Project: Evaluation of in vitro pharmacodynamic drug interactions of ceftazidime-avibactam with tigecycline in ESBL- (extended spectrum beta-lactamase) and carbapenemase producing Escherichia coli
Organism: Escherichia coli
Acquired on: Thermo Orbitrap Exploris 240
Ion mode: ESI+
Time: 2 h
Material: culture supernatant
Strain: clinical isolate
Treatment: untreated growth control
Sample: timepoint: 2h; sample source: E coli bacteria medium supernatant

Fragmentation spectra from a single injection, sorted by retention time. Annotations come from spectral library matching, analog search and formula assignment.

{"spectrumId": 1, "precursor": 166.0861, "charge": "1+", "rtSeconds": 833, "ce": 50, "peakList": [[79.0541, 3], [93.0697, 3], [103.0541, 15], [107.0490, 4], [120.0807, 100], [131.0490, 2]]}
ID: Assigned ions: 120.0807 C8H10N+, 107.0490 C7H7O+, 103.0541 C8H7+. Putatively Phenylalanine (C9H11NO2, [M+H]+): C(N)(Cc1ccccc1)C(=O)O. Belongs to Organic acids and derivatives / Carboxylic acids and derivatives.

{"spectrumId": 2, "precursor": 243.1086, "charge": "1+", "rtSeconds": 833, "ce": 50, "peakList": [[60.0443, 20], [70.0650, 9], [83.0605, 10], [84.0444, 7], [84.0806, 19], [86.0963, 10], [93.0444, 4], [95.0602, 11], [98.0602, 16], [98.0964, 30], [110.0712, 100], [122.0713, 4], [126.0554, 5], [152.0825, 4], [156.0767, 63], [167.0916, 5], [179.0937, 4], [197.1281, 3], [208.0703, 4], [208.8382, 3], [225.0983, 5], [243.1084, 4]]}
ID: Assigned ions: 225.0983 C9H13N4O3+, 156.0767 C6H10N3O2+, 110.0712 C5H8N3+, 95.0602 C5H7N2+, 83.0605 C4H7N2+, 60.0443 C2H6NO+. Level 3: C9H14N4O4 | [M+H]+ | Ser-His or isomer | NC(CO)C(=O)NC(Cc1cnc[nH]1)C(=O)O. (Organic acids and derivatives / Carboxylic acids and derivatives)

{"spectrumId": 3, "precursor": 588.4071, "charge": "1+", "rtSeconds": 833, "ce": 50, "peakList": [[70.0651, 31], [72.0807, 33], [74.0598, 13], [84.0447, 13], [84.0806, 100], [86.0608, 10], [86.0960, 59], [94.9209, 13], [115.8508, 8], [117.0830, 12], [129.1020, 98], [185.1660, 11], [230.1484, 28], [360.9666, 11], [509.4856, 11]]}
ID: Fragment formulas: 129.1020 C6H13N2O+, 86.0960 C5H12N+, 84.0806 C5H10N+, 72.0807 C4H10N+. Likely formula C27H53N7O7 ([M+H]+, ion C27H54N7O7+). Class: Polypeptides.
Structure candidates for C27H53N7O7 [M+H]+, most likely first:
- 15% CCC(C)C(NC(=O)C(N)C(C)C)C(=O)NC(C(=O)NC(CCCCN)C(=O)NC(CCCCN)C(=O)O)C(C)O (in silico)
- 85% not listed

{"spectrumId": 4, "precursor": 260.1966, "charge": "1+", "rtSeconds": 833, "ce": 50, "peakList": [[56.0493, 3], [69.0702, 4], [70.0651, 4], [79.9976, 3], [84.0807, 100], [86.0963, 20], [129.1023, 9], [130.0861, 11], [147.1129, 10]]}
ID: Assigned ions: 130.0861 C6H12NO2+, 86.0963 C5H12N+, 84.0807 C5H10N+. Likely formula C12H25N3O3 ([M+H]+, ion C12H26N3O3+). Class: Carboxylic acids and derivatives.

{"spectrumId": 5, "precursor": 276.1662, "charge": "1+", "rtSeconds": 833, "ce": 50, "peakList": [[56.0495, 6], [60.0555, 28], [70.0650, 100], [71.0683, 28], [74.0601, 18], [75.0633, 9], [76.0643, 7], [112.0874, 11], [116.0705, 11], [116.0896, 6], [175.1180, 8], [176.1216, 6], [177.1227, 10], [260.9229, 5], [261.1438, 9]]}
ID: Likely formula C10H21N5O4 ([M+H]+, ion C10H22N5O4+). Class: Carboxylic acids and derivatives.
Structure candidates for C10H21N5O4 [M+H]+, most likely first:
- 10% CC(O)C(N)C(=O)NC(CCCN=C(N)N)C(=O)O
- 6% Arginylthreonine, CC(O)C(NC(=O)C(N)CCCNC(=N)N)C(=O)O
- 84% not listed

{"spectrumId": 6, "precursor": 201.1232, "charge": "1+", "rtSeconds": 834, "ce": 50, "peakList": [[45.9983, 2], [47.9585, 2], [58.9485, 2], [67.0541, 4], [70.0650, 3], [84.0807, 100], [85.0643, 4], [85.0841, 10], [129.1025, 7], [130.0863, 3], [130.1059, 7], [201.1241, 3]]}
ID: Assigned ions: 129.1025 C6H13N2O+, 84.0807 C5H10N+, 67.0541 C5H7+. The ion is C9H17N2O3+. Class: Carboxylic acids and derivatives. Possibly formed in the source.

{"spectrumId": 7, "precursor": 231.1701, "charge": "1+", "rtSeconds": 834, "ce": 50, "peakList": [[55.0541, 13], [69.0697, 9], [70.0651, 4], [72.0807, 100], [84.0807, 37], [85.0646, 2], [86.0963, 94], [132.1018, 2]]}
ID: Diagnostic: 86.0963 leucine/isoleucine immonium, 72.0807 valine immonium. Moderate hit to ValylIsoleucine, CCC(C)C(NC(=O)C(N)C(C)C)C(=O)O; C11H22N2O3 as [M+H]+. The formula is firmer than the structure. (Organic acids and derivatives > Carboxylic acids and derivatives)

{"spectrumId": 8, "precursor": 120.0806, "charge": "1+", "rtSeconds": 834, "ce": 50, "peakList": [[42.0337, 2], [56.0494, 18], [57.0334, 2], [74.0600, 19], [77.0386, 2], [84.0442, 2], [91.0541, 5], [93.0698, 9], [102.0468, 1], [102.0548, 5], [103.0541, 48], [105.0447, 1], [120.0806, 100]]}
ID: Main product ions: 103.0541 C8H7+, 93.0698 C7H9+, 56.0494 C3H6N+. The ion is C8H10N+. Possibly formed in the source.

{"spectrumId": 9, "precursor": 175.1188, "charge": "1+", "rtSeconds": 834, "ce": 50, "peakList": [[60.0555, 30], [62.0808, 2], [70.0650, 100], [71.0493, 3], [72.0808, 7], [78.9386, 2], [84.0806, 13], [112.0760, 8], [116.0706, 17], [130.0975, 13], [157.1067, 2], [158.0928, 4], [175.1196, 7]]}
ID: Fragments: 130.0975 C5H12N3O+, 116.0706 C5H10NO2+, 72.0808 C4H10N+, 70.0650 C4H8N+. Putatively Arginine (C6H14N4O2, [M+H]+): N=C(N)NCCCC(N)C(=O)O. Compound class: Carboxylic acids and derivatives.

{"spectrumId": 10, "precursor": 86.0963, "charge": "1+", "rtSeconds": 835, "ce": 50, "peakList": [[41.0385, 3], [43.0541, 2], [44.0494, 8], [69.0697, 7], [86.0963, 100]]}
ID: Main product ions: 69.0697 C5H9+, 44.0494 C2H6N+, 41.0385 C3H5+. The ion is C5H12N+. Possibly formed in the source.

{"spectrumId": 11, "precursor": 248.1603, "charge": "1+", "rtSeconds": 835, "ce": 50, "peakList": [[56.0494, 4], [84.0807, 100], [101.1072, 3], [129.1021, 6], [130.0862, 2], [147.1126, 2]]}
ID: Assigned ions: 129.1021 C6H13N2O+, 84.0807 C5H10N+. Likely formula C10H21N3O4 ([M+H]+, ion C10H22N3O4+). Class: Carboxylic acids and derivatives.
Structure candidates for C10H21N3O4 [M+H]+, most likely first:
- 29% Lysyl threonine, CC(O)C(NC(=O)C(N)CCCCN)C(=O)O
- 5% Thr-Lys, CC(O)C(N)C(=O)NC(CCCCN)C(=O)O
- 66% not listed

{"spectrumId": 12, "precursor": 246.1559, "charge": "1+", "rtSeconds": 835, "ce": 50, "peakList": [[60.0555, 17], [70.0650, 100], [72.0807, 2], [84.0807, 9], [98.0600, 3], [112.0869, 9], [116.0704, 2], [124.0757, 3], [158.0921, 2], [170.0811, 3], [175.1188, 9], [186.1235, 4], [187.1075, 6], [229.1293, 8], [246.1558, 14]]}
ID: Main product ions: 175.1188 C6H15N4O2+, 84.0807 C5H10N+, 70.0650 C4H8N+. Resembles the [M+H]+ spectrum of 2-(2-amino-5-carbamimidamidopentanamido)-3-methylpentanoic acid (CCC(C)C(NC(=O)C(N)CCCN=C(N)N)C(=O)O, m/z 288.2030); the precursor differs by -C3H6. 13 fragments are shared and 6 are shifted. That gives C9H19N5O3 ([M+H]+). The formula is firmer than the structure.
